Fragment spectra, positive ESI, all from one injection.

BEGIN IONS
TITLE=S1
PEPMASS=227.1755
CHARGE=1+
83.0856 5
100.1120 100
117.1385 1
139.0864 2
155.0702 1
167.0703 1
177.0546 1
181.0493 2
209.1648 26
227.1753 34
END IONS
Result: Fragment formulas: 209.1648 C12H21N2O+, 100.1120 C6H14N+, 83.0856 C6H11+. The ion is C12H23N2O2+. Estimated probability 1.00. RT 78 s.

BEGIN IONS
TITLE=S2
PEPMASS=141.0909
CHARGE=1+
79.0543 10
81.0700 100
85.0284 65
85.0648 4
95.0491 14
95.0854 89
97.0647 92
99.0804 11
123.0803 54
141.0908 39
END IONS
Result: Peaks explained: 97.0647 C6H9O+, 81.0700 C6H9+. The ion is C8H13O2+. Estimated probability 1.00. RT 80 s.

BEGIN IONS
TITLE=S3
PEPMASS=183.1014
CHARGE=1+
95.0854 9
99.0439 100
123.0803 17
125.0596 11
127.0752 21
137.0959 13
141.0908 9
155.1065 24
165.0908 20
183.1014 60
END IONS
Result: Fragment formulas: 165.0908 C10H13O2+, 155.1065 C9H15O2+, 137.0959 C9H13O+, 127.0752 C7H11O2+, 123.0803 C8H11O+, 99.0439 C5H7O2+. The ion is C10H15O3+. Estimated probability 1.00. RT 81 s.

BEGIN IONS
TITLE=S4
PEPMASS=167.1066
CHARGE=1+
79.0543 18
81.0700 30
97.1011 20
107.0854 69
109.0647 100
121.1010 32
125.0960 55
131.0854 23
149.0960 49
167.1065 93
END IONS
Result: Assigned ions: 149.0960 C10H13O+, 125.0960 C8H13O+, 109.0647 C7H9O+, 107.0854 C8H11+. The ion is C10H15O2+. Estimated probability 1.00. RT 81 s.

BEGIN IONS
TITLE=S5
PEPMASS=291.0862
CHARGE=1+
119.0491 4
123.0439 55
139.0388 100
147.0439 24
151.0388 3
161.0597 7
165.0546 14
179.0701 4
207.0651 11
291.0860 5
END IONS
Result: Fragment formulas: 139.0388 C7H7O3+, 123.0439 C7H7O2+. Level 2: epicatechin | C15H14O6 | [M+H]+ | Oc1cc(O)c2c(c1)OC(c1ccc(O)c(O)c1)C(O)C2 Alternative with the same formula: 3`,4,4`,5,7-Pentahydroxyflavan (Oc1cc(O)c2c(c1)OC(c1ccc(O)c(O)c1)CC2O). Compound class: Phenylpropanoids and polyketides > Flavonoids. RT 82 s.

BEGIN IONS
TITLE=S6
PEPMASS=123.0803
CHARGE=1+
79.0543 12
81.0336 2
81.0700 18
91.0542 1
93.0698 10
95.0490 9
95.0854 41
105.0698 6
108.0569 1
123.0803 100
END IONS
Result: Peaks explained: 95.0854 C7H11+, 93.0698 C7H9+, 81.0700 C6H9+, 79.0543 C6H7+. The ion is C8H11O+. Estimated probability 1.00. RT 83 s.

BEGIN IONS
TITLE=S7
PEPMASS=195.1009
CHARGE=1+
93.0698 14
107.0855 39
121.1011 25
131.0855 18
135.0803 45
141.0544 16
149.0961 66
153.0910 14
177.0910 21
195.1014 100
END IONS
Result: Assigned ions: 177.0910 C11H13O2+, 149.0961 C10H13O+, 141.0544 C7H9O3+, 131.0855 C10H11+, 121.1011 C9H13+, 107.0855 C8H11+. The ion is C11H15O3+. Estimated probability 1.00. RT 85 s.

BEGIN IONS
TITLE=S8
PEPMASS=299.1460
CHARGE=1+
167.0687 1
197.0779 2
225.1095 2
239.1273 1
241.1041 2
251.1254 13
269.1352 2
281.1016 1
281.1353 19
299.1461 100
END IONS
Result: Fragment formulas: 281.1353 C13H22NaO5+, 251.1254 C12H20NaO4+. Ion C13H24NaO6+, likely [M+Na]+ of C13H24O6; structure open. Estimated probability 0.95. RT 86 s.

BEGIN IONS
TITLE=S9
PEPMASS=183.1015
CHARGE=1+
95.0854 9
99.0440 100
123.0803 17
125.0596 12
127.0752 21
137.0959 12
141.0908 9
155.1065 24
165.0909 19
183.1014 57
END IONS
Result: Main product ions: 165.0909 C10H13O2+, 155.1065 C9H15O2+, 137.0959 C9H13O+, 127.0752 C7H11O2+, 123.0803 C8H11O+, 99.0440 C5H7O2+. The ion is C10H15O3+. Estimated probability 1.00. RT 86 s.

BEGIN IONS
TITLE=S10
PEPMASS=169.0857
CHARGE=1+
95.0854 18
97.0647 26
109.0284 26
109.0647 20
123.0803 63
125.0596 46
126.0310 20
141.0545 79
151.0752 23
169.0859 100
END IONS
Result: Assigned ions: 141.0545 C7H9O3+, 123.0803 C8H11O+. The ion is C9H13O3+. Estimated probability 1.00. RT 87 s.

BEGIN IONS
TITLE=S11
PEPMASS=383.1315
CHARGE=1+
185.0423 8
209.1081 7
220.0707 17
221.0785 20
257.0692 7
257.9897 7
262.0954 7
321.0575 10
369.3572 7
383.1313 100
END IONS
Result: Assigned ions: 221.0785 C10H14NaO4+, 185.0423 C6H10NaO5+. The ion is C16H24NaO9+. Estimated probability 0.95. RT 88 s.

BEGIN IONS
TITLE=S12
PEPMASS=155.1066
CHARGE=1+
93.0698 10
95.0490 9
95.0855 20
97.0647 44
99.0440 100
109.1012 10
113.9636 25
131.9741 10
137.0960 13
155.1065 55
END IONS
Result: The ion is C9H15O2+. Estimated probability 1.00. RT 88 s.

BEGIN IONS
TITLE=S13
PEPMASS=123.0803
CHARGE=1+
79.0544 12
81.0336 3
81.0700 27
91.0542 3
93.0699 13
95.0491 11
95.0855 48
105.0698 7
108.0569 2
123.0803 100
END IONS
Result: Assigned ions: 105.0698 C8H9+, 95.0855 C7H11+, 95.0491 C6H7O+, 93.0699 C7H9+, 81.0700 C6H9+, 79.0544 C6H7+. The ion is C8H11O+. Estimated probability 1.00. RT 89 s.

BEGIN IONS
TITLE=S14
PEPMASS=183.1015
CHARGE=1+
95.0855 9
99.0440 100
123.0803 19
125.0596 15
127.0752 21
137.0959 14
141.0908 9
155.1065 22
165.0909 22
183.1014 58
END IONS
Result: Fragment formulas: 165.0909 C10H13O2+, 155.1065 C9H15O2+, 99.0440 C5H7O2+. The ion is C10H15O3+. Estimated probability 1.00. RT 92 s.

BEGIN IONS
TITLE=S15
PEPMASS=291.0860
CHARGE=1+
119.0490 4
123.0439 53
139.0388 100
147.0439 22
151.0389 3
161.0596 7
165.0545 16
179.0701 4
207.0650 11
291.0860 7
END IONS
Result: Fragments: 139.0388 C7H7O3+, 123.0439 C7H7O2+. Neutral formula C15H14O6 ([M+H]+); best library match epicatechin, SMILES Oc1cc(O)c2c(c1)OC(c1ccc(O)c(O)c1)C(O)C2. Could also be 3`,4,4`,5,7-Pentahydroxyflavan (Oc1cc(O)c2c(c1)OC(c1ccc(O)c(O)c1)CC2O). Compound class: Flavonoids. RT 93 s.

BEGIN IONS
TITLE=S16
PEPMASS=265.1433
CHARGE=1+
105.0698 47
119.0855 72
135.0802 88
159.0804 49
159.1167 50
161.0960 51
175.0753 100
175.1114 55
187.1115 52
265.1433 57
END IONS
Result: Main product ions: 175.1114 C12H15O+, 175.0753 C11H11O2+, 119.0855 C9H11+. The ion is C15H21O4+. Estimated probability 1.00. RT 96 s.

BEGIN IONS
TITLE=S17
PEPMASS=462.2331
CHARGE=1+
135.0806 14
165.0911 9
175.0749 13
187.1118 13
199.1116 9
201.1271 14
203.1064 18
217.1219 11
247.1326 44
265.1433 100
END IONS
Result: Ion C21H36NO10+, likely [M+NH4]+ of C21H32O10; structure open. Class: Prenol lipids. Estimated probability 0.98. RT 97 s.
Possible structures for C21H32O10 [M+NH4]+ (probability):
- dihydrophaseic acid 4-O-glucoside, CC(C=CC1(O)C2(C)COC1(C)CC(OC1OC(CO)C(O)C(O)C1O)C2)=CC(=O)O, p=0.27
- CC1C2(OC3OC(CO)C(O)C(O)C3O)CC34CC(=O)OC3(CC(O)C4C)C1(C)CO2, p=0.05
- other, p=0.68

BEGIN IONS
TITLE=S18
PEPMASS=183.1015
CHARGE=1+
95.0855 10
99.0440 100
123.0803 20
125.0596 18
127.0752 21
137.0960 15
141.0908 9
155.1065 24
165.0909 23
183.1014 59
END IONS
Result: Fragment formulas: 165.0909 C10H13O2+, 155.1065 C9H15O2+, 127.0752 C7H11O2+, 99.0440 C5H7O2+. The ion is C10H15O3+. Estimated probability 1.00. RT 97 s.

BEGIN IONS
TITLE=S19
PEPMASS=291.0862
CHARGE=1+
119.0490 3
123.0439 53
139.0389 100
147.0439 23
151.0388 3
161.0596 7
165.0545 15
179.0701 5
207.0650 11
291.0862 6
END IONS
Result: Fragment formulas: 147.0439 C9H7O2+, 139.0389 C7H7O3+, 123.0439 C7H7O2+. C15H14O6, seen as [M+H]+. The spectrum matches epicatechin, Oc1cc(O)c2c(c1)OC(c1ccc(O)c(O)c1)C(O)C2 (MSI level 2). The spectrum does not separate it from 3`,4,4`,5,7-Pentahydroxyflavan (Oc1cc(O)c2c(c1)OC(c1ccc(O)c(O)c1)CC2O). Class: Phenylpropanoids and polyketides > Flavonoids. RT 98 s.

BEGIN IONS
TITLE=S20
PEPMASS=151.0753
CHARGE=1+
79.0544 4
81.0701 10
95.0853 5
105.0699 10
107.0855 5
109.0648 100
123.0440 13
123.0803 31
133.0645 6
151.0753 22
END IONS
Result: Fragment formulas: 123.0803 C8H11O+, 123.0440 C7H7O2+, 109.0648 C7H9O+, 105.0699 C8H9+. The ion is C9H11O2+. Estimated probability 1.00. RT 100 s.

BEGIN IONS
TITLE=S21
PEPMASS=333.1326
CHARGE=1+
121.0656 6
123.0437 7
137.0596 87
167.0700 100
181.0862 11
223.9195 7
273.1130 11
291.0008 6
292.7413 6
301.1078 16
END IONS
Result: Assigned ions: 301.1078 C17H17O5+, 181.0862 C10H13O3+, 167.0700 C9H11O3+, 137.0596 C8H9O2+. The ion is C18H21O6+. Estimated probability 1.00. RT 101 s.

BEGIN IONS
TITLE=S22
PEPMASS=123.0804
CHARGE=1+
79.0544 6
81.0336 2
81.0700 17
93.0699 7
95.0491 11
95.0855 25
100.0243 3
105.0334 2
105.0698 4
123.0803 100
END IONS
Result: Assigned ions: 95.0855 C7H11+, 81.0700 C6H9+. The ion is C8H11O+. Estimated probability 1.00. RT 101 s.

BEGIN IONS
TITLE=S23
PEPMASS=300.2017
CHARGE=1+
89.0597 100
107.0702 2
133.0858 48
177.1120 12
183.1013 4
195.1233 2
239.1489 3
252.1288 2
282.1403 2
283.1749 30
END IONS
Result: Fragment formulas: 283.1749 C12H27O7+, 133.0858 C6H13O3+, 89.0597 C4H9O2+. Hexaethylene glycol, OCCOCCOCCOCCOCCOCCO; C12H26O7, [M+NH4]+. No standard was run. Class: Organooxygen compounds. Estimated probability 0.95. RT 101 s.
Possible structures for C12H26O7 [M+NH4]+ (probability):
- Hexaethylene glycol, OCCOCCOCCOCCOCCOCCO, p=0.95
- other, p=0.05

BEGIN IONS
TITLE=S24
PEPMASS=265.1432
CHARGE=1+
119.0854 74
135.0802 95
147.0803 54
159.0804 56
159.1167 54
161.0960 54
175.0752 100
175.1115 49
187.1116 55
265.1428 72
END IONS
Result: Assigned ions: 187.1116 C13H15O+, 175.0752 C11H11O2+, 161.0960 C11H13O+, 159.1167 C12H15+, 159.0804 C11H11O+, 119.0854 C9H11+. The ion is C15H21O4+. Estimated probability 1.00. RT 102 s.

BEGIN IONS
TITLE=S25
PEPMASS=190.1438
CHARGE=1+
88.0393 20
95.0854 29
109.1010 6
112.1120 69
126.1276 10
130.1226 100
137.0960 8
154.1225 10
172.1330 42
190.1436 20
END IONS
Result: Assigned ions: 172.1330 C9H18NO2+, 130.1226 C7H16NO+, 126.1276 C8H16N+, 112.1120 C7H14N+, 95.0854 C7H11+, 88.0393 C3H6NO2+. Ion C9H20NO3+, likely [M+H]+ of C9H19NO3; structure open. Class: Carboxylic acids and derivatives. Estimated probability 0.99. RT 102 s.
Possible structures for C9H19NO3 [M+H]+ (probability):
- CCCCCC(O)C(N)CC(=O)O (in silico), p=0.19
- CCCCC(O)CC(N)CC(=O)O (in silico), p=0.03
- other, p=0.78

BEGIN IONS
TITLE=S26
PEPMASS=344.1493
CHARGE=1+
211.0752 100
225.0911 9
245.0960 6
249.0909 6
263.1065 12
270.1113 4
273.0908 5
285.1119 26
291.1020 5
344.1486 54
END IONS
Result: Fragments: 285.1119 C17H17O4+, 263.1065 C18H15O2+, 249.0909 C17H13O2+, 245.0960 C18H13O+, 225.0911 C15H13O2+, 211.0752 C14H11O2+. Tentative composition C19H22NO5+. Estimated probability 0.84. RT 103 s.

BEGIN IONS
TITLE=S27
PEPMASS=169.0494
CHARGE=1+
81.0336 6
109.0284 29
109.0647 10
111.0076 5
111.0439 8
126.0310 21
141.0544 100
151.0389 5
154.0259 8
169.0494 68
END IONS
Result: Assigned ions: 141.0544 C7H9O3+, 109.0284 C6H5O2+. The ion is C8H9O4+. Estimated probability 1.00. RT 103 s.

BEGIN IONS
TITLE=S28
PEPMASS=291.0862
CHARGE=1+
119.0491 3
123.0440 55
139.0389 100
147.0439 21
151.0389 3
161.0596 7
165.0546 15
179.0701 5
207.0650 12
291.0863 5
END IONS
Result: Fragment formulas: 139.0389 C7H7O3+, 123.0440 C7H7O2+. Level 2: epicatechin | C15H14O6 | [M+H]+ | c12cc(O)cc(O)c1CC(O)C(c1ccc(O)c(O)c1)O2 Ambiguous: 3`,4,4`,5,7-Pentahydroxyflavan (Oc1cc(O)c2c(c1)OC(c1ccc(O)c(O)c1)CC2O) fits too. Belongs to Phenylpropanoids and polyketides > Flavonoids. RT 104 s.

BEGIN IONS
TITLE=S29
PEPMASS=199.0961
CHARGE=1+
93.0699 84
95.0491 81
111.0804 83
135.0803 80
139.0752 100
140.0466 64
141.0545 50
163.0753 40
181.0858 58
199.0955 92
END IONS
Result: Fragments: 139.0752 C8H11O2+, 111.0804 C7H11O+, 93.0699 C7H9+. Ion C10H15O4+, likely [M+H]+ of C10H14O4; structure open. Estimated probability 0.85. RT 106 s.

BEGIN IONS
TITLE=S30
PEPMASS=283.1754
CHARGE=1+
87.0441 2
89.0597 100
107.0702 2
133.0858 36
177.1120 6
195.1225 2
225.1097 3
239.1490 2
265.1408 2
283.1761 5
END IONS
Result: Neutral losses: C4H8O2 (C4H8O2) to 195.1225. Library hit: Hexaethylene glycol; C12H26O7; [M+H]+; OCCOCCOCCOCCOCCOCCO. Belongs to Organic oxygen compounds / Organooxygen compounds. RT 107 s.

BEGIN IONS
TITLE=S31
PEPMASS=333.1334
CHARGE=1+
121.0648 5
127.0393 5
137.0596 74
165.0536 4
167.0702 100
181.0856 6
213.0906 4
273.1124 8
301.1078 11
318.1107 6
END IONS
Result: Assigned ions: 301.1078 C17H17O5+, 273.1124 C16H17O4+, 181.0856 C10H13O3+, 167.0702 C9H11O3+, 137.0596 C8H9O2+, 121.0648 C8H9O+. The ion is C18H21O6+. Estimated probability 1.00. RT 107 s.

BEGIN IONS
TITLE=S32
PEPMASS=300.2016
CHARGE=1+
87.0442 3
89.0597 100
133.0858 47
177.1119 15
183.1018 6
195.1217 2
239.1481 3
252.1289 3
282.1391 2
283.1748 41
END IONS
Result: Fragments: 283.1748 C12H27O7+, 183.1018 C10H15O3+, 133.0858 C6H13O3+, 89.0597 C4H9O2+. Hexaethylene glycol, OCCOCCOCCOCCOCCOCCO; C12H26O7, [M+NH4]+. No standard was run. Class: Organooxygen compounds. Estimated probability 0.95. RT 107 s.
Possible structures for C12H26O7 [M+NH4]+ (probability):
- Hexaethylene glycol, OCCOCCOCCOCCOCCOCCO, p=0.95
- other, p=0.05

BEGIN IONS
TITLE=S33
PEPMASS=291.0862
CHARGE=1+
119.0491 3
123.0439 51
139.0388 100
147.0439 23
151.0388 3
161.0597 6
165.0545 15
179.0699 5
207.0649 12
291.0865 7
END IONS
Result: Fragment formulas: 165.0545 C9H9O3+, 147.0439 C9H7O2+, 139.0388 C7H7O3+, 123.0439 C7H7O2+. [M+H]+ of epicatechin (C15H14O6); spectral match. Oc1cc(O)c2c(c1)OC(c1ccc(O)c(O)c1)C(O)C2 The isomer 3`,4,4`,5,7-Pentahydroxyflavan (Oc1cc(O)c2c(c1)OC(c1ccc(O)c(O)c1)CC2O) fits about as well. Belongs to Phenylpropanoids and polyketides / Flavonoids. RT 110 s.

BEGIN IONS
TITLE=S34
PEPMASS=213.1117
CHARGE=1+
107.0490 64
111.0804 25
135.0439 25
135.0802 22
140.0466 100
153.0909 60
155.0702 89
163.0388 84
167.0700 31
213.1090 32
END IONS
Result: The ion is C11H17O4+. This ion alone may not settle the call. Estimated probability 0.98. RT 110 s.

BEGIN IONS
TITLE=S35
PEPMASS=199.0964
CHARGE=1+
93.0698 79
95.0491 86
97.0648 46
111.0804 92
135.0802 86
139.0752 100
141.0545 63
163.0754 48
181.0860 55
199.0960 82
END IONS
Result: Assigned ions: 139.0752 C8H11O2+, 111.0804 C7H11O+. Ion C10H15O4+, likely [M+H]+ of C10H14O4; structure open. Estimated probability 0.86. RT 113 s.

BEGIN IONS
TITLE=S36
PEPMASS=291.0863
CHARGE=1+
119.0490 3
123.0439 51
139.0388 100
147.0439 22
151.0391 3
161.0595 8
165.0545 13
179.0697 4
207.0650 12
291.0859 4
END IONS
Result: Peaks explained: 147.0439 C9H7O2+, 139.0388 C7H7O3+, 123.0439 C7H7O2+. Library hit: epicatechin; C15H14O6; [M+H]+; Oc1cc(O)c2c(c1)OC(c1ccc(O)c(O)c1)C(O)C2. Alternative with the same formula: 3`,4,4`,5,7-Pentahydroxyflavan (Oc1cc(O)c2c(c1)OC(c1ccc(O)c(O)c1)CC2O). Compound class: Phenylpropanoids and polyketides / Flavonoids. RT 116 s.

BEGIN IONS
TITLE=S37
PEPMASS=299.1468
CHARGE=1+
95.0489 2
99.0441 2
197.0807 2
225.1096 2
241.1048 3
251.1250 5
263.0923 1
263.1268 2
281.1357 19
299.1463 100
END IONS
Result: Assigned ions: 281.1357 C13H22NaO5+, 251.1250 C12H20NaO4+, 241.1048 C10H18NaO5+, 99.0441 C5H7O2+. Ion C13H24NaO6+, likely [M+Na]+ of C13H24O6; structure open. Estimated probability 0.91. RT 119 s.

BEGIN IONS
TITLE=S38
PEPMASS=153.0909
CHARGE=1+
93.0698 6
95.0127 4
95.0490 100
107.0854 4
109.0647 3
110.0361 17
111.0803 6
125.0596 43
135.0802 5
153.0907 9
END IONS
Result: Main product ions: 125.0596 C7H9O2+, 111.0803 C7H11O+, 95.0490 C6H7O+. The ion is C9H13O2+. Estimated probability 1.00. RT 120 s.

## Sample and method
Source given for the study: Homo sapiens
Instrument: Q Exactive
Material: surface swab
Setting: house
Extract: ethanol
Dataset: Homechem LCMS data
MassIVE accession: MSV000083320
